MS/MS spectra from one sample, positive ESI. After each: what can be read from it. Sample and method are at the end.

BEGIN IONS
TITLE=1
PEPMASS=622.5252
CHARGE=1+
79.055 43 C6H7+
81.071 577 C6H9+
83.086 835 C6H11+
85.066 46 C5H9O+
85.102 152 C6H13+
87.045 154 C4H7O2+
87.081 60 C5H11O+
89.060 859
93.070 69 C7H9+
95.086 638 C7H11+
97.102 999 C7H13+
107.086 45 C8H11+
109.102 440 C8H13+
111.117 517 C8H15+
117.091 270 C6H13O2+
119.086 37
121.102 61 C9H13+
123.117 237 C9H15+
125.133 174 C9H17+
131.107 79 C7H15O2+
133.086 317
135.117 45 C10H15+
137.133 115 C10H17+
139.148 36
149.133 39
151.148 68 C11H19+
161.117 35
173.117 45 C9H17O3+
175.133 60 C9H19O3+
177.113 121
221.138 67
277.217 35
277.289 54 C20H37+
295.300 44 C20H39O+
339.326 83 C22H43O2+
383.353 140
END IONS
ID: C34H72NO8+; most likely C34H68O8 as [M+NH4]+. No structure assigned. Estimated probability 0.88. Retention time: 10.9 min.

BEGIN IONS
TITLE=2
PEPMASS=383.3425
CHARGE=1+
81.071 19 C6H9+
95.086 17 C7H11+
106.066 16 C7H8N+
109.102 14 C8H13+
118.066 21 C8H8N+
130.065 146 C9H8N+
143.073 22
144.081 71 C10H10N+
156.081 26 C11H10N+
158.097 26 C11H12N+
170.097 17 C12H12N+
366.316 357 C26H40N+ (NH3 lost)
383.342 999 C26H43N2+ (precursor)
END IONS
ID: Ion formula C26H43N2+; adduct and structure open. Estimated probability 0.98. Retention time: 9.9 min.
Possible structures for C26H42N2 [M+H]+ (probability): 1-pentadecyl-2,3,4,9-tetrahydro-1H-pyrido[3,4-b]indole, CCCCCCCCCCCCCCCC1NCCc2c1[nH]c1ccccc21 0.15; NCCCCCCCCCCCCCCCCCc1ccc2ccccc2n1 (in silico) 0.04; other 0.81

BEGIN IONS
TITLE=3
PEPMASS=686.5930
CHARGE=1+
81.071 97 C6H9+
83.086 76 C6H11+
85.102 69 C6H13+
95.086 165 C7H11+
97.102 52 C7H13+
109.102 101 C8H13+
121.101 33
123.117 55 C9H15+
135.117 40
239.237 120 C16H31O+
247.242 43 C18H31+
257.248 43 C16H33O2+
264.269 42 C18H34N+
313.274 999 C19H37O3+
331.284 33
339.289 43 C21H39O3+
END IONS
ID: Ion formula probably C40H80NO7+. Estimated probability 0.85. Retention time: 12.4 min.

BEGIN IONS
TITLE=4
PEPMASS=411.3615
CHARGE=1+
79.055 45 C6H7+
81.071 126 C6H9+
83.050 73 C5H7O+
83.086 123 C6H11+
93.071 36 C7H9+
95.086 117 C7H11+
97.065 975 C6H9O+
97.102 108 C7H13+
107.086 68 C8H11+
109.065 999 C7H9O+
109.102 104 C8H13+
111.117 40
119.086 35 C9H11+
121.102 55 C9H13+
123.081 94 C8H11O+
123.117 55 C9H15+
133.101 46 C10H13+
135.117 56 C10H15+
137.133 32
145.101 38 C11H13+
147.117 53 C11H15+
149.133 50 C11H17+
159.117 45 C12H15+
161.133 39 C12H17+
163.148 38
173.133 33 C13H17+
177.128 44 C12H17O+
185.133 33 C14H17+
213.164 30 C16H21+
255.211 35
271.206 37
295.243 41
299.237 57
313.253 108
393.351 46 C29H45+ (H2O lost)
411.362 886 C29H47O+ (precursor)
END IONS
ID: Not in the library, but it fragments like Brassicasterol (CC(C)C(C)C=CC(C)C1CCC2C3CC=C4CC(O)CCC4(C)C3CCC12C) offset by +12.0000 = +C. That gives C29H46O ([M+H]+). Treat the relationship as a lead only. Retention time: 11.8 min.

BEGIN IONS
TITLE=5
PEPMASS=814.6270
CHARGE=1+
81.071 112 C6H9+
83.086 200 C6H11+
85.102 40
87.045 130 C4H7O2+
89.060 999 C4H9O2+
95.086 130 C7H11+
97.102 225 C7H13+
109.102 91 C8H13+
111.117 125 C8H15+
117.091 107 C6H13O2+
123.117 36
125.133 34
131.071 35
133.086 584 C6H13O3+
177.113 182 C8H17O4+
339.326 35
END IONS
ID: C42H88NO13+; most likely C42H84O13 as [M+NH4]+. No structure assigned. Estimated probability 0.97. Retention time: 10.7 min.
Possible structures for C42H84O13 [M+NH4]+ (probability): CCCCCCCCC=CCCCCCCCCOCCOCCOCCOCCOCCOCCOCCOCCOCCOCCOCCOCCO (in silico) 0.14; other 0.86

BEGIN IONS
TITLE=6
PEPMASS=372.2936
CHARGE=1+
76.022 74 C2H6NS+
81.071 142 C6H9+
83.086 110 C6H11+
85.102 21 C6H13+
86.097 23 C5H12N+
86.991 23 C3H3OS+
87.027 122 C4H7S+
87.100 12
88.022 20 C3H6NS+
88.040 22 C3H6NO2+
90.038 11
91.058 27 C4H11S+
95.086 161 C7H11+
97.102 120 C7H13+
99.027 12
101.042 67 C5H9S+
105.001 15 C3H5O2S+
109.102 100 C8H13+
111.117 42 C8H15+
115.058 13
116.053 43 C5H10NS+
123.117 44 C9H15+
132.102 11
137.133 16 C10H17+
145.032 20 C6H9O2S+
268.300 345 C18H38N+
283.245 63 C18H35S+ (C3H7NO2 lost)
285.011 12
286.010 26
309.261 25 C20H37S+ (CH5NO2 lost)
326.288 189 C20H40NS+ (CH2O2 lost)
355.267 94 C21H39O2S+ (NH3 lost)
356.071 20
372.293 999 C21H42NO2S+ (precursor)
END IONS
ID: C21H42NO2S+; most likely C21H41NO2S as [M+H]+. No structure assigned. Estimated probability 0.89. Retention time: 10.4 min.
Possible structures for C21H41NO2S [M+H]+ (probability): CCCCCCCCCCCCCCCCCC1NC(C(=O)O)CS1 (in silico) 0.20; other 0.80

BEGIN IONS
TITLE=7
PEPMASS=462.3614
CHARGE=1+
81.071 86 C6H9+
93.070 54 C7H9+
95.086 98 C7H11+
105.071 33
107.086 58 C8H11+
109.102 116 C8H13+
119.086 48 C9H11+
121.102 58 C9H13+
123.117 53 C9H15+
127.112 36
133.102 54 C10H13+
135.117 87 C10H15+
147.117 36
149.132 44 C11H17+
151.076 999 C9H11O2+
153.127 48 C10H17O+
159.117 44 C12H15+
161.132 32
165.091 121 C10H13O2+
166.095 33
177.091 80 C11H13O2+
177.164 32
191.107 357 C12H15O2+
197.081 39
203.180 42 C15H23+
205.123 212 C13H17O2+
219.138 35
409.311 47 C28H41O2+ (2 H2O + NH3 lost)
418.308 82
426.346 82
427.322 42 C28H43O3+ (H2O + NH3 lost)
462.357 42 C28H48NO4+ (precursor)
END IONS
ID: C28H48NO4+; most likely C28H44O4 as [M+NH4]+. No structure assigned. Class: Prenol lipids. Estimated probability 0.96. Retention time: 9.7 min.

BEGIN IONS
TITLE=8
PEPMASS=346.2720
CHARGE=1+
79.055 14 C6H7+
81.071 120 C6H9+
83.086 33 C6H11+
89.023 17
93.071 23 C7H9+
95.086 97 C7H11+
97.102 28 C7H13+
105.071 11 C8H9+
107.086 23 C8H11+
109.102 66 C8H13+
111.118 11 C8H15+
121.102 43 C9H13+
123.117 66 C9H15+
127.112 17 C8H15O+
133.102 20 C10H13+
135.117 31 C10H15+
137.133 20 C10H17+
139.112 23 C9H15O+
141.128 29 C9H17O+
147.117 15 C11H15+
149.097 12 C10H13O+
149.133 15 C11H17+
159.118 12 C12H15+
161.133 11 C12H17+
173.134 14 C13H17+
240.269 41 C16H34N+
242.276 11
243.211 31 C18H27+
261.221 40 C18H29O+ (C2H8NNaO lost)
279.232 112 C18H31O2+ (C2H6NNa lost)
293.248 53 C19H33O2+ (CH4NNa lost)
300.254 22
311.258 57
328.311 17
329.235 14
346.273 999 C20H37NNaO2+ (precursor)
END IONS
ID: Ion formula C20H37NNaO2+; adduct and structure open. Another ion of the same compound would help confirm this. Estimated probability 0.95. Retention time: 9.8 min.

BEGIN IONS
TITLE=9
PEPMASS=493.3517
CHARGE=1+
81.071 249 C6H9+
83.086 136 C6H11+
93.070 122 C7H9+
95.086 309 C7H11+
97.102 159 C7H13+
107.086 137 C8H11+
109.102 232 C8H13+
119.086 79 C9H11+
121.102 118 C9H13+
123.117 148 C9H15+
133.101 80 C10H13+
135.117 112 C10H15+
137.060 105 C8H9O2+
139.076 334 C8H11O2+
147.117 78 C11H15+
149.096 74 C10H13O+
149.133 87 C11H17+
151.076 211 C9H11O2+
161.133 90 C12H17+
163.148 77 C12H19+
165.055 111 C9H9O3+
165.091 95 C10H13O2+
177.091 999 C11H13O2+
193.086 136 C11H13O3+
205.123 137 C13H17O2+
291.268 109 C20H35O+
319.262 90 C21H35O2+
387.327 123 C26H43O2+
411.327 239 C28H43O2+ (CH6O4 lost)
415.320 145 C27H43O3+ (C2H6O3 lost)
429.337 315 C28H45O3+ (CH2O2 + H2O lost)
439.319 156
447.348 206 C28H47O4+ (CH2O2 lost)
457.330 425 C29H45O4+ (2 H2O lost)
475.341 231 C29H47O5+ (H2O lost)
493.347 394
END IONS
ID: Ion formula C29H49O6+; adduct and structure open. Estimated probability 0.98. Retention time: 10.1 min.

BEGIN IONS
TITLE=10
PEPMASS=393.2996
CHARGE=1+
123.044 999 C7H7O2+
137.060 31
361.274 174 C23H37O3+ (CH4O lost)
375.326 154
END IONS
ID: C24H41O4+; most likely C24H40O4 as [M+H]+. No structure assigned. Estimated probability 0.92. Retention time: 10.2 min.
Possible structures for C24H40O4 [M+H]+ (probability): COC(=O)CCCCCCCCCCCCCCCCc1cc(O)cc(O)c1 (in silico) 0.13; other 0.87

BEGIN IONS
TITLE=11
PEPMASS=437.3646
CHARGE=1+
81.071 51 C6H9+
83.086 113 C6H11+
95.086 58 C7H11+
97.102 107 C7H13+
109.102 35
111.117 49 C8H15+
123.044 999 C7H7O2+
137.060 227 C8H9O2+
149.060 232 C9H9O2+
163.076 368 C10H11O2+
177.091 60 C11H13O2+
401.342 230 C27H45O2+ (2 H2O lost)
419.353 386 C27H47O3+ (H2O lost)
END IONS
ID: C27H49O4+; most likely C27H48O4 as [M+H]+. No structure assigned. Estimated probability 0.99. Retention time: 9.9 min.
Possible structures for C27H48O4 [M+H]+ (probability): OCCCCCCCCCCCCCCCCCCCC(O)Cc1cc(O)cc(O)c1 (in silico) 0.07; CCCCCCC(O)C(O)CCCCCCCCCCCCCc1cc(O)cc(O)c1 (in silico) 0.06; other 0.87

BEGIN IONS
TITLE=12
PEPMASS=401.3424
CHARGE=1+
79.055 48 C6H7+
81.071 149 C6H9+
83.050 74 C5H7O+
83.086 42 C6H11+
93.070 49 C7H9+
95.086 164 C7H11+
97.065 999 C6H9O+
104.993 108
105.070 49 C8H9+
107.086 62 C8H11+
109.065 959 C7H9O+
109.102 116 C8H13+
111.117 58 C8H15+
119.086 45 C9H11+
121.102 75 C9H13+
123.081 89 C8H11O+
123.117 68 C9H15+
133.101 60 C10H13+
135.117 64 C10H15+
137.133 38
145.101 44 C11H13+
147.117 52 C11H15+
149.133 59 C11H17+
159.117 51 C12H15+
161.133 45 C12H17+
163.112 38
175.148 41 C13H19+
177.128 50 C12H17O+
253.195 38
271.206 51 C19H27O+
281.227 38
299.237 146 C21H31O+
360.221 155
365.321 96 C27H41+ (2 H2O lost)
383.331 322 C27H43O+ (H2O lost)
401.343 960 C27H45O2+ (precursor)
END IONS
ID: Ion formula C27H45O2+; adduct and structure open. Class: Steroids and steroid derivatives. Estimated probability 0.99. Retention time: 10.4 min.

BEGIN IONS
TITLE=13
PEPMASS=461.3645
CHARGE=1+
81.071 110 C6H9+
95.086 100 C7H11+
109.102 79 C8H13+
121.102 30
123.117 53 C9H15+
137.096 33
149.096 102 C10H13O+
163.112 62 C11H15O+
165.091 999 C10H13O2+
177.091 64 C11H13O2+
191.107 51 C12H15O2+
205.123 98 C13H17O2+
443.352 60 C29H47O3+ (H2O lost)
END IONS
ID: Ion formula C29H49O4+; adduct and structure open. Class: Prenol lipids. Estimated probability 1.00. Retention time: 9.8 min.

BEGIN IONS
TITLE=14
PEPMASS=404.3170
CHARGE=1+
120.081 999 C8H10N+
166.086 720 C9H12NO2+
404.319 30 C25H42NO3+ (precursor)
END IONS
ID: Level 2: Phe-C16:0 | C25H41NO3 | [M+H]+ | C(CCCCCCCCCCCCCC)C(=O)NC(Cc1ccccc1)C(=O)O Could also be FA 16:0 amide of phenylalanine. Retention time: 10.4 min.

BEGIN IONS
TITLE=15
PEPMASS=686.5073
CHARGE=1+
81.071 35
83.086 54 C6H11+
85.102 169 C6H13+
87.045 148 C4H7O2+
89.060 474 C4H9O2+
95.086 32
97.102 77 C7H13+
103.039 999 C4H7O3+
103.076 90 C5H11O2+
111.117 42 C8H15+
117.091 81 C6H13O2+
131.071 60 C6H11O3+
133.086 207 C6H13O3+
147.065 108 C6H11O4+
147.102 32
177.112 74 C8H17O4+
191.092 42 C8H15O5+
207.122 30
235.118 50 C10H19O6+
285.279 64 C18H37O2+
329.305 36
686.503 113 C34H72NO12+ (precursor)
END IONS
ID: C34H72NO12+; most likely C34H68O12 as [M+NH4]+. No structure assigned. Class: Carboxylic acids and derivatives. Estimated probability 0.92. Retention time: 10.2 min.
Possible structures for C34H68O12 [M+NH4]+ (probability): CCCCCCCCCCCCCCOCCOCCOCCOCCOCCOCCOCCOCCOCCOCC(=O)O 0.43; other 0.57

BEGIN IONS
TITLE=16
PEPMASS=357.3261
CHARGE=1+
81.071 49 C6H9+
83.086 16 C6H11+
93.070 21 C7H9+
95.086 51 C7H11+
97.102 17 C7H13+
105.070 16 C8H9+
106.066 13
107.086 32 C8H11+
109.102 42 C8H13+
118.066 20 C8H8N+
119.086 21 C9H11+
121.102 35 C9H13+
123.117 15
130.065 155 C9H8N+
133.101 26 C10H13+
135.117 44 C10H15+
143.074 17
144.081 84 C10H10N+
147.117 29 C11H15+
149.133 26 C11H17+
158.097 29 C11H12N+
161.133 33 C12H17+
163.148 13
175.148 23 C13H19+
201.164 14
215.180 25 C16H23+
221.154 14
247.170 19
261.185 13
265.274 29
275.201 27
340.300 383 C24H38N+ (NH3 lost)
357.326 999 C24H41N2+ (precursor)
END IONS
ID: Ion formula probably C24H41N2+. Estimated probability 0.84. Retention time: 9.8 min.
Possible structures for C24H40N2 [M+H]+ (probability): Conessine, CC1C2CCC3C4CC=C5CC(N(C)C)CCC5(C)C4CCC32CN1C 0.26; other 0.74

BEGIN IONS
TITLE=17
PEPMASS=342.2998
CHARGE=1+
81.071 66 C6H9+
83.086 33
85.029 49 C4H5O2+
85.102 35
86.061 55 C4H8NO+
86.097 654 C5H12N+
95.086 93 C7H11+
97.102 34
109.102 52 C8H13+
118.087 999 C5H12NO2+
127.039 42 C6H7O3+
132.102 484 C6H14NO2+
145.050 35
282.279 555 C18H36NO+ (C2H4O2 lost)
296.295 49 C19H38NO+ (CH2O2 lost)
324.291 54 C20H38NO2+ (H2O lost)
END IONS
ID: C20H40NO3+; most likely C20H39NO3 as [M+H]+. No structure assigned. Estimated probability 0.90. Retention time: 10.1 min.
Possible structures for C20H39NO3 [M+H]+ (probability): Leu-C14:0, CCCCCCCCCCCCCC(=O)NC(CC(C)C)C(=O)O 0.30; other 0.70

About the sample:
Organism or sample type: Mus musculus
Mass spectrometer: Q Exactive
Study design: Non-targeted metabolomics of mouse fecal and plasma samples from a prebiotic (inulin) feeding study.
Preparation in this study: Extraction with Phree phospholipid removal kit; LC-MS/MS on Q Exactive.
Extract: Phree phospholipid removal kit
Material: feces
Treatment: inulin prebiotic
Title: Plasma and Fecal Samples
Accession: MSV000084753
